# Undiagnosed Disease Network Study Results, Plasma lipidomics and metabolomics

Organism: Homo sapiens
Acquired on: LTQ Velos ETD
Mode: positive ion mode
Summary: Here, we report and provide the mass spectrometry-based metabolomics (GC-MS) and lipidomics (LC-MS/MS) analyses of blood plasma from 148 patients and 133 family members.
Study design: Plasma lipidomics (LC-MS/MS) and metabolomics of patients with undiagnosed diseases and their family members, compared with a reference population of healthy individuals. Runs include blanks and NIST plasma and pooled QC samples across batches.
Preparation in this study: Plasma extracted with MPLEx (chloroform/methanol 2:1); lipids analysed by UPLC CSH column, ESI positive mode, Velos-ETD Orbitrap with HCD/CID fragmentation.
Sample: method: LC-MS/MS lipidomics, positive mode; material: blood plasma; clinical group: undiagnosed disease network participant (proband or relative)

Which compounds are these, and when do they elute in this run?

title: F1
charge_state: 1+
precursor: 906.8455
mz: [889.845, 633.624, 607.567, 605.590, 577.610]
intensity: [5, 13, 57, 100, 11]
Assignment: Tentative composition C57H112NO6+. Observed at 28.9 min.
Fragment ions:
  607.567 C39H75O4+
  605.590 C40H77O3+

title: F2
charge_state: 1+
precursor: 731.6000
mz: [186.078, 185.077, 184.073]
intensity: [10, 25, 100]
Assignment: The ion is C41H84N2O6P+. Likely class: Sphingolipids. Estimated probability 1.00. Observed at 18.4 min.
Fragment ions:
  184.073 C5H15NO4P+

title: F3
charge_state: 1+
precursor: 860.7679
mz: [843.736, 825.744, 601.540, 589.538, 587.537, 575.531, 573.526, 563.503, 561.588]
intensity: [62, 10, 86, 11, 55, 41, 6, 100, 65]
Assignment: The ion is C54H102NO6+. Likely class: Glycerolipids. Estimated probability 1.00. Observed at 27.2 min.
Fragment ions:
  601.540 C36H73O6+
  589.538 C35H73O6+
  573.526 C38H69O3+
  563.503 C36H67O4+

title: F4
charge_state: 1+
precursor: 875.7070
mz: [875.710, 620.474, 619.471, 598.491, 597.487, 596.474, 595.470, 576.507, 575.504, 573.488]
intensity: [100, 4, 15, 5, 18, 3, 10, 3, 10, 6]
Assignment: Likely formula C55H96O6 ([M+Na]+, ion C55H96NaO6+). Likely class: Glycerolipids. Estimated probability 0.98. Observed at 26.8 min.
Fragment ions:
  875.710 C55H96NaO6+ (precursor)
  619.471 C39H64NaO4+

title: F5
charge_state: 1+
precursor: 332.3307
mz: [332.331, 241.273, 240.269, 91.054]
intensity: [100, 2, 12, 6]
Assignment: Benzyl-dimethyl-tetradecylammonium, CCCCCCCCCCCCCC[N+](C)(C)Cc1ccccc1 or a close isomer (C23H42N, [M]+). Likely class: Benzene and substituted derivatives. Estimated probability 0.97. Observed at 7.3 min.
Candidates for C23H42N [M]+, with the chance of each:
  Benzyl-dimethyl-tetradecylammonium, CCCCCCCCCCCCCC[N+](C)(C)Cc1ccccc1 0.97
  not listed 0.03
Fragment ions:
  332.331 C23H42N+ (precursor)
  240.269 C16H34N+ (C7H8 lost)
  91.054 C7H7+

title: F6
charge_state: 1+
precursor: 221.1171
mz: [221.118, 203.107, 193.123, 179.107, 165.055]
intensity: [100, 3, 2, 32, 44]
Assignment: The ion is C13H17O3+. Estimated probability 1.00. Observed at 5.2 min.
Fragment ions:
  221.118 C13H17O3+ (precursor)
  203.107 C13H15O2+ (H2O lost)
  193.123 C12H17O2+ (CO lost)
  179.107 C11H15O2+ (C2H2O lost)
  165.055 C9H9O3+ (C4H8 lost)

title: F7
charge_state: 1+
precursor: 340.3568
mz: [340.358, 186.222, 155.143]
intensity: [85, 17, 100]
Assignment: The ion is C22H46NO+. Estimated probability 1.00. Observed at 6.4 min.
Fragment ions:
  340.358 C22H46NO+ (precursor)
  186.222 C12H28N+
  155.143 C10H19O+

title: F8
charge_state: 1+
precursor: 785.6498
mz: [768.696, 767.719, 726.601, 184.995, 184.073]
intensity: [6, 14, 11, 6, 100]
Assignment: Fragments are those of a sphingomyelin. Mass fits SM 40:2;O2, C45H89N2O6P, as [M+H]+. Observed at 21.8 min.
Fragment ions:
  184.073 C5H15NO4P+
